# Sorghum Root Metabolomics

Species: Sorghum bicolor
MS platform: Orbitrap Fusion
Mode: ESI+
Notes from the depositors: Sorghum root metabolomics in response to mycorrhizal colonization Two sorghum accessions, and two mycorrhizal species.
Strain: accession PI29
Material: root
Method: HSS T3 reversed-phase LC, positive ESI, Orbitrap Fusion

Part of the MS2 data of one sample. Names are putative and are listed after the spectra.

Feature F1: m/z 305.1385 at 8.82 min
Intense (>40%): 153.054 [C8H9O3+] / 259.132 [C16H19O3+]
Moderate (10-40%): 217.122 [C14H17O2+] / 217.085 [C13H13O3+] / 245.117 [C15H17O3+] / 231.029
Faint (<10%): 218.093 / 175.075 [C11H11O2+] / 165.053 [C9H9O3+] / 151.038 [C8H7O3+] / 227.106 [C15H15O2+] / 137.023 [C7H5O3+] / 147.044 [C9H7O2+]
Feature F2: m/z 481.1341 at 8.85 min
Intense (>40%): 151.038 [C8H7O3+]
Moderate (10-40%): 195.028 [C9H7O5+] / 219.028 [C11H7O5+] / 193.049 [C10H9O4+] / 343.081 [C18H15O7+] / 249.039 / 261.039 [C13H9O6+] / 313.070 [C17H13O6+] / 325.070 / 205.049 [C11H9O4+] / 279.049 [C13H11O7+] / 153.018 [C7H5O4+]
Faint (<10%): 297.061 / 367.083 / 177.018 [C9H5O4+] / 217.050 / 183.028 [C8H7O5+] / 125.059 [C7H9O2+] / 325.030 / 165.017 / 439.089 / 463.195
Feature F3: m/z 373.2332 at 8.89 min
Intense (>40%): 228.159 [C12H22NO3+] / 114.091 [C6H12NO+]
Moderate (10-40%): 201.054 [C12H9O3+]
Faint (<10%): 132.102 [C6H14NO2+] / 86.096 [C5H12N+] / 193.087 / 227.175 [C12H23N2O2+] / 149.060 [C9H9O2+] / 163.075 [C10H11O2+] / 107.049 [C7H7O+] / 151.038 [C8H7O3+] / 360.869 / 88.980 / 141.918 / 141.829
Feature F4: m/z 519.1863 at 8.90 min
Intense (>40%): 161.059 [C10H9O2+] / 151.038 [C8H7O3+]
Moderate (10-40%): 133.064 [C9H9O+] / 165.054 [C9H9O3+] / 131.048 [C9H7O+] / 195.065 [C10H11O4+] / 187.075 [C12H11O2+]
Faint (<10%): 105.069 [C8H9+] / 215.070 [C13H11O3+] / 137.059 [C8H9O2+] / 153.055 [C8H9O3+] / 163.074 [C10H11O2+] / 271.059 [C15H11O5+] / 162.067 / 115.053 / 455.831 / 97.038 / 456.168
Feature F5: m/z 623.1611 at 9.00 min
Intense (>40%): 179.033 [C9H7O4+]
Moderate (10-40%): 97.028 [C5H5O2+] / 151.039 [C8H7O3+] / 299.091 / 247.060 [C13H11O5+] / 181.049 [C9H9O4+] / 265.071
Faint (<10%): 170.922
Feature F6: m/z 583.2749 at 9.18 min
Intense (>40%): 299.200 [C20H27O2+] / 253.195 [C19H25+] / 271.205 [C19H27O+]
Moderate (10-40%): 317.211 [C20H29O3+] / 219.137 [C14H19O2+]
Faint (<10%): 281.192 / 173.132 [C13H17+] / 127.038 [C6H7O3+] / 211.148 / 225.162 / 217.121 / 243.209 / 121.099 / 97.028 / 105.018 / 105.069 / 243.139
Feature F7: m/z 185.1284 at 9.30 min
Intense (>40%): 98.060 [C5H8NO+] / 124.112 [C8H14N+]
Moderate (10-40%): 96.080 [C6H10N+]
Faint (<10%): 81.070 [C6H9+] / 129.855
Feature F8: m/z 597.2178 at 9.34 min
Intense (>40%): 181.085 [C10H13O3+] / 149.059 [C9H9O2+] / 191.070 [C11H11O3+] / 209.080 [C11H13O4+]
Moderate (10-40%): 181.049 [C9H9O4+] / 193.086 [C11H13O3+] / 233.081 [C13H13O4+] / 177.054 [C10H9O3+] / 275.201
Faint (<10%): 121.065 [C8H9O+] / 167.070 [C9H11O3+] / 285.075 [C16H13O5+] / 85.028 [C4H5O2+] / 163.075 [C10H11O2+] / 208.071 / 131.049 [C9H7O+] / 161.060 / 93.069 [C7H9+] / 153.055 [C8H9O3+] / 180.077
Feature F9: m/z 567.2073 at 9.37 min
Intense (>40%): 181.085 [C10H13O3+] / 191.070 [C11H11O3+] / 149.059 [C9H9O2+] / 209.080 [C11H13O4+]
Moderate (10-40%): 151.038 [C8H7O3+] / 177.054 [C10H9O3+] / 331.080 [C17H15O7+] / 121.064 [C8H9O+] / 85.028 [C4H5O2+]
Faint (<10%): 193.086 [C11H13O3+] / 255.066 / 405.121 / 131.049 [C9H7O+] / 161.059 [C10H9O2+] / 163.074 [C10H11O2+] / 550.797 / 201.846 / 131.090 / 84.991 [C3HO3+]
Feature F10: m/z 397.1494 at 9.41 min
Intense (>40%): 91.054 [C7H7+] / 127.038 [C6H7O3+]
Moderate (10-40%): 103.039 [C4H7O3+] / 109.028 [C6H5O2+] / 85.028 [C4H5O2+] / 99.043 [C5H7O2+] / 81.033 [C5H5O+]
Faint (<10%): 129.069 [C10H9+] / 309.356 / 117.070 [C9H9+] / 279.199 / 249.221 / 343.840 / 137.183
Feature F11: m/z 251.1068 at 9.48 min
Intense (>40%): 191.085 [C15H11+] / 219.080 [C16H11O+] / 251.106 [C17H15O2+ precursor] / 190.077 [C15H10+•]
Moderate (10-40%): 218.072 [C16H10O+•] / 236.083 [C16H12O2+•] / 208.088 [C15H12O+•] / 220.088 [C16H12O+•]
Faint (<10%): 235.075 [C16H11O2+] / 161.096 / 173.096 / 207.080 [C15H11O+] / 84.044 / 93.069 [C7H9+] / 189.069 [C15H9+] / 109.065 [C7H9O+]
Feature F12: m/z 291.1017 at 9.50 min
Intense (>40%): 231.080 [C17H11O+] / 248.083 [C17H12O2+•] / 259.075 [C18H11O2+] / 260.083 [C18H12O2+•] / 276.078 [C18H12O3+•] / 203.085 [C16H11+]
Moderate (10-40%): 291.102 [C19H15O3+ precursor] / 263.107 / 202.077 [C16H10+•] / 232.088 [C17H12O+•] / 220.088 / 247.075 [C17H11O2+] / 258.067 [C18H10O2+•]
Faint (<10%): 219.080 [C16H11O+] / 275.070 [C18H11O3+] / 173.132 / 137.096 / 147.116 / 131.085 / 93.070 [C7H9+] / 119.085 / 107.086 / 171.116 / 161.132 / 123.080 / 227.181
Feature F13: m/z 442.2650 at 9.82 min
Intense (>40%): 85.028 [C4H5O2+] / 129.054 [C6H9O3+]
Moderate (10-40%): 137.059 [C8H9O2+]
Faint (<10%): 127.039 [C6H7O3+] / 83.049 [C5H7O+] / 119.049 [C8H7O+] / 147.044 [C9H7O2+] / 145.049 [C6H9O4+] / 147.065 [C6H11O4+] / 93.069 [C7H9+] / 111.044 [C6H7O2+] / 97.028 [C5H5O2+] / 109.064 [C7H9O+] / 99.044 / 164.091
Feature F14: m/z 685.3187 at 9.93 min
Intense (>40%): 274.118 [C16H18O4+•] / 205.097 [C11H13N2O2+] / 177.102 [C10H13N2O+] / 120.080 [C8H10N+] / 292.129
Moderate (10-40%): 281.112 [C13H17N2O5+] / 271.060 / 173.128 [C8H17N2O2+] / 86.096 [C5H12N+] / 233.165 [C14H21N2O+] / 359.208 [C21H29NO4+•]
Faint (<10%): 247.109 / 376.161 / 360.187 [C14H26N5O6+] / 201.123 [C9H17N2O3+] / 307.145 / 245.164 [C15H21N2O+] / 518.542 / 660.238 / 248.191 / 149.961 / 611.354 / 131.096
Feature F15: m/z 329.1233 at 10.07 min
Intense (>40%): 121.064 [C8H9O+] / 93.069 [C7H9+] / 125.059 [C7H9O2+] / 149.059 [C9H9O2+]
Moderate (10-40%): 81.069 [C6H9+] / 311.092 / 97.064 [C6H9O+]
Faint (<10%): 91.054 [C7H7+] / 127.038 [C6H7O3+] / 107.049 [C7H7O+] / 177.833 / 293.001
Feature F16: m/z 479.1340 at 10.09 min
Intense (>40%): 241.049 [C14H9O4+] / 271.060
Moderate (10-40%): 461.124 / 270.052 [C15H10O5+•] / 479.131 [C26H23O9+ precursor] / 191.070 [C11H11O3+] / 449.121 [C25H21O8+]
Faint (<10%): 254.057 / 269.045 / 294.823 / 289.206 / 160.964 / 204.191
Feature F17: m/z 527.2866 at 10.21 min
Intense (>40%): 221.128 [C12H17N2O2+]
Moderate (10-40%): 249.123 [C13H17N2O3+] / 86.096 [C5H12N+]
Faint (<10%): 120.081 [C8H10N+] / 177.101 [C10H13N2O+] / 166.087
Feature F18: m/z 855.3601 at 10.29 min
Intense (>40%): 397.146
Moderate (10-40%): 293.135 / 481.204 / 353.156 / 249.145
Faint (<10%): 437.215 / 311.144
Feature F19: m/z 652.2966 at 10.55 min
Intense (>40%): 137.059 [C8H9O2+] / 147.044 [C9H7O2+] / 216.065 [C12H10NO3+] / 135.116 [C10H15+] / 93.069 [C7H9+] / 309.095 / 193.158 [C13H21O+]
Moderate (10-40%): 119.049 [C8H7O+] / 175.148 [C13H19+] / 109.100 [C8H13+] / 211.170 / 127.038 [C6H7O3+] / 88.039 [C3H6NO2+] / 165.055 [C9H9O3+] / 121.064 [C8H9O+] / 164.070 [C9H10NO2+] / 491.865 / 149.131 [C11H17+] / 377.169 / 151.112 / 135.874
Feature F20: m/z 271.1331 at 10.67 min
Intense (>40%): 201.127 [C14H17O+] / 215.106 [C14H15O2+]
Moderate (10-40%): 229.122 [C15H17O2+] / 173.096 [C12H13O+] / 243.138 [C16H19O2+] / 271.132 [C17H19O3+ precursor] / 185.096 [C13H13O+] / 159.080 [C11H11O+] / 172.088 [C12H12O+•] / 233.117 [C14H17O3+] / 186.104 [C13H14O+•]
Faint (<10%): 215.143 [C15H19O+] / 214.098 / 225.127 [C16H17O+] / 211.112 [C15H15O+] / 187.111 [C13H15O+] / 145.100 [C11H13+] / 173.132 [C13H17+] / 183.116 [C14H15+] / 213.127 [C15H17O+] / 161.096 [C11H13O+] / 210.103 / 201.149 / 253.121 / 196.088 / 199.112
Feature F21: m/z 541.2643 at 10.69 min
Intense (>40%): 257.190 [C18H25O+] / 275.200 [C18H27O2+] / 173.132 [C13H17+]
Moderate (10-40%): 137.096 [C9H13O+] / 121.101 [C9H13+] / 201.127 [C14H17O+] / 163.111 [C11H15O+] / 119.085 [C9H11+] / 93.069 [C7H9+] / 159.116 [C12H15+] / 145.101 [C11H13+]
Faint (<10%): 217.159 [C15H21O+] / 191.143 [C13H19O+] / 147.116 [C11H15+] / 133.101 [C10H13+] / 199.148 [C15H19+] / 127.039 [C6H7O3+] / 121.065 [C8H9O+] / 173.096 [C12H13O+] / 135.080 [C9H11O+] / 239.179 [C18H23+] / 109.101 [C8H13+] / 131.085 [C10H11+] / 95.085 [C7H11+] / 197.132 [C15H17+] / 135.116 [C10H15+] / 281.081 / 231.173 [C16H23O+]
Feature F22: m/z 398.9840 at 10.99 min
Intense (>40%): 319.027 [C15H11O6S+]
Moderate (10-40%): 269.080 / 289.016 [C14H9O5S+] / 286.046 [C15H10O6+•]
Faint (<10%): 317.011 / 153.018 [C7H5O4+] / 318.020 / 285.039 / 301.017 / 87.994 / 159.960

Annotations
F1 (305.1385): Ion formula C17H21O5+; adduct and structure open.
F2 (481.1341): Likely formula C22H24O12 ([M+H]+, ion C22H25O12+).
F3 (373.2332): Likely formula C18H32N2O6 ([M+H]+, ion C18H33N2O6+).
F4 (519.1863): Ion formula C26H31O11+; adduct and structure open.
F5 (623.1611): Ion formula C28H31O16+; adduct and structure open. Likely class: Tannins.
F6 (583.2749): Ion formula C29H43O12+; adduct and structure open.
F7 (185.1284): Ion formula C9H17N2O2+; adduct and structure open.
F8 (597.2178): Ion formula C28H37O14+; adduct and structure open.
F9 (567.2073): Ion formula C27H35O13+; adduct and structure open.
F10 (397.1494): Ion formula C19H25O9+; adduct and structure open.
Chance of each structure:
  0.30 CC(O)(CC(=O)O)CC(=O)OCC1OC(OCc2ccccc2)C(O)C(O)C1O as [M+H-H2O]+
  0.12 CC(=O)OCC1OC(OCc2ccccc2)C(O)C(OC(C)=O)C1OC(C)=O as [M+H]+
  0.58 none of these
F11 (251.1068): Ion formula C17H15O2+; adduct and structure open.
F12 (291.1017): Ion formula C19H15O3+; adduct and structure open.
F13 (442.2650): Likely formula C19H36O10 ([M+NH4]+, ion C19H40NO10+). Likely class: Fatty Acyls.
F14 (685.3187): Likely formula C33H44N6O10 ([M+H]+, ion C33H45N6O10+). Likely class: Peptidomimetics.
Chance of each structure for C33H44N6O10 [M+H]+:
  0.14 CC(C)CC(NC(=O)C(CO)NC(=O)C(Cc1ccccc1)NC(=O)CN)C(=O)NC(Cc1ccccc1)C(=O)NC(CC(=O)O)C(=O)O (in silico)
  0.86 none of these
F15 (329.1233): Ion formula C15H21O8+; adduct and structure open. Likely class: Prenol lipids.
Chance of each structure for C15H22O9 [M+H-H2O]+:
  0.49 aucubin, OCC1=CC(O)C2C=COC(OC3OC(CO)C(O)C(O)C3O)C12
  0.51 none of these
F16 (479.1340): Likely formula C26H22O9 ([M+H]+, ion C26H23O9+).
Chance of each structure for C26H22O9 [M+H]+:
  0.05 COc1cc(C2Oc3ccc4c(=O)c(-c5ccc(O)cc5)coc4c3OC2CO)cc(OC)c1O (in silico)
  0.05 COc1cc(C2Oc3cc(O)c4c(=O)cc(-c5ccccc5)oc4c3OC2CO)cc(OC)c1O (in silico)
  0.04 COc1cc(C2Oc3cc4oc(-c5ccccc5)cc(=O)c4c(O)c3OC2CO)cc(OC)c1O (in silico)
  0.03 COc1cc(C2Oc3ccc(C=C4Oc5cc(O)ccc5C4=O)cc3OC2CO)cc(OC)c1O
  0.03 COc1cc(C2Oc3cc4oc(-c5ccc(O)cc5)cc(=O)c4cc3OC2CO)cc(OC)c1O (in silico)
  0.80 none of these
F17 (527.2866): Ion formula C28H39N4O6+; adduct and structure open. Likely class: Polypeptides.
F18 (855.3601): No annotation.
F19 (652.2966): Ion formula C32H46NO13+; adduct and structure open.
F20 (271.1331): Ion formula C17H19O3+; adduct and structure open.
F21 (541.2643): Ion formula C27H41O11+; adduct and structure open.
F22 (398.9840): Likely formula C15H10O9S2 ([M+H]+, ion C15H11O9S2+).
Chance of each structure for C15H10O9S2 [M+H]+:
  0.13 O=c1cc(-c2ccc(O)c(O)c2SS(=O)(=O)O)oc2cc(O)cc(O)c12 (in silico)
  0.87 none of these
